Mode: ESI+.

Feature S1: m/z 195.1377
192.015 104
191.865 122
190.981 100
177.127 999 C12H17O+ loss of H2O
167.143 144 C11H19O+ loss of CO
159.116 360 C12H15+ loss of 2 H2O
153.054 105
149.132 221 C11H17+ loss of CH2O2
143.035 100
138.065 124
135.116 524 C10H15+ loss of C2H4O2
111.044 133 C6H7O2+ loss of C6H12
91.967 98
69.099 98
69.090 101
69.080 115
69.075 112
69.067 126
-> Ion formula C12H19O2+; adduct and structure open. It comes off at 7.3 min.
Structure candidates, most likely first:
- Sedanolide, CCCCC1OC(=O)C2=CCCCC21 as [M+H]+: 0.31
- 5-(6-Methyl-6-hydroxyheptyl)furan-2(5H)-one, CC(C)(O)CCCCCC1C=CC(=O)O1 as [M+H-H2O]+: 0.07
- 2-[(Z)-hept-1-enyl]-2,5-dihydropyran-6-one, CCCCCC=CC1C=CCC(=O)O1 as [M+H]+: 0.06
- something else: 0.56

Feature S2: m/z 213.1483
195.137 999 C12H19O2+ loss of H2O
191.961 55
191.849 62
191.778 94
177.127 90 C12H17O+ loss of 2 H2O
143.042 54
135.117 137 C10H15+ loss of C2H6O3
91.977 64
91.938 86
91.926 65
91.918 61
69.084 73
69.062 69
69.058 95
69.046 114
69.042 64
69.030 60
69.028 53
-> Ion formula C12H21O3+; adduct and structure open. It comes off at 7.3 min.

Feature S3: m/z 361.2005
343.190 999 C21H27O4+ loss of H2O
325.179 454 C21H25O3+ loss of 2 H2O
313.179 176 C20H25O3+ loss of CH4O2
307.169 260 C21H23O2+ loss of 3 H2O
301.179 276 C19H25O3+ loss of C2H4O2
299.164 192 C19H23O3+ loss of C2H6O2
297.183 155 C20H25O2+ loss of CH2O2 + H2O
295.170 138
285.184 172 C19H25O2+ loss of C2H4O3
283.169 282 C19H23O2+ loss of C2H6O3
267.173 147 C19H23O+ loss of C2H6O4
265.158 274 C19H21O+ loss of C2H8O4
262.780 125
191.847 136
163.111 672 C11H15O+
91.937 153
91.924 153
91.918 129
-> Ion formula C21H29O5+; adduct and structure open. Class: Steroids and steroid derivatives. It comes off at 7.6 min.
Structure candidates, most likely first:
- 6-beta-Hydroxycortisol, CC12CCC(=O)C=C1C(O)CC1C2C(O)CC2(C)C1CCC2(O)C(=O)CO as [M+H-H2O]+: 0.30
- Cortisone, CC12CCC(=O)C=C1CCC1C2C(=O)CC2(C)C1CCC2(O)C(=O)CO as [M+H]+: 0.14
- CC12CCC(=O)C=C1C=CC1C2C(O)CC2(C)C1CCC2(O)C(=O)CO as [M+H]+: 0.07
- CC12C(=O)C=CCC1CCC1C2C(=O)CC2(C)C1CCC2(O)C(=O)CO as [M+H]+: 0.07
- UNII-ESG3A6MQJ0, CC12C=CC(=O)CC1CCC1C2C(=O)CC2(C)C1CCC2(O)C(=O)CO as [M+H]+: 0.04
- something else: 0.38

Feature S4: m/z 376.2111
358.201 565 C21H28NO4+ loss of H2O
353.187 49
301.179 999 C19H25O3+ loss of C2H5NO2
283.168 162 C19H23O2+ loss of C2H7NO3
273.184 75 C18H25O2+
273.150 50
205.122 58 C13H17O2+
200.128 42 C10H18NO3+
191.892 32
191.804 31
177.091 69 C11H13O2+
173.063 36
170.117 48 C9H16NO2+
165.091 188 C10H13O2+
158.081 112 C7H12NO3+
156.065 34
91.950 35
91.908 38
-> Ion C21H30NO5+, likely [M+H]+ of C21H29NO5; structure open. It comes off at 8.5 min.

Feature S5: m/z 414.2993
396.285 61
343.214 53
339.268 999 C24H35O+ loss of C2H5NO2
321.257 441 C24H33+ loss of C2H7NO3
317.312 41
317.122 42
262.773 69
243.210 89 C18H27+
229.195 61 C17H25+
215.179 106 C16H23+
213.164 41 C16H21+
201.163 98 C15H21+
192.042 54
191.935 48
191.854 70
191.775 82
156.983 42
143.038 64
-> Ion formula C26H40NO3+; adduct and structure open. It comes off at 9.0 min.

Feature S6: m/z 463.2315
445.221 107 C25H33O7+ loss of H2O
427.211 71 C25H31O6+ loss of 2 H2O
367.137 59 C18H23O8+ loss of C7H12
297.183 33
293.189 31
287.200 999 C19H27O2+
285.184 36
245.153 67 C16H21O2+
205.122 316 C13H17O2+
191.106 129 C12H15O2+
-> Ion formula C25H35O8+; adduct and structure open. It comes off at 9.5 min.

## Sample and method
Organism or sample type: Homo sapiens
Acquired on: LTQ Orbitrap
Study design: Postprandial urine metabolomics in a randomized, single-blinded, two-arm trial of bilberry (Vaccinium myrtillus) and blueberry (Vaccinium corymbosum) supplements. Urine was collected at baseline and several times after intake to follow metabolite kinetics. The data were used to test feature-based molecular networking with nutrition-specific spectral libraries.
Method: positive ionization, DDA, LTQ Orbitrap
Treatment: blueberry (Vaccinium corymbosum) supplement
Time: 48 h
Material: urine
Study: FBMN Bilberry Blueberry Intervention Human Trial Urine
Tags: Metabolomics, Clinical trial, Human Urine, High Resolution LC-MS
Repository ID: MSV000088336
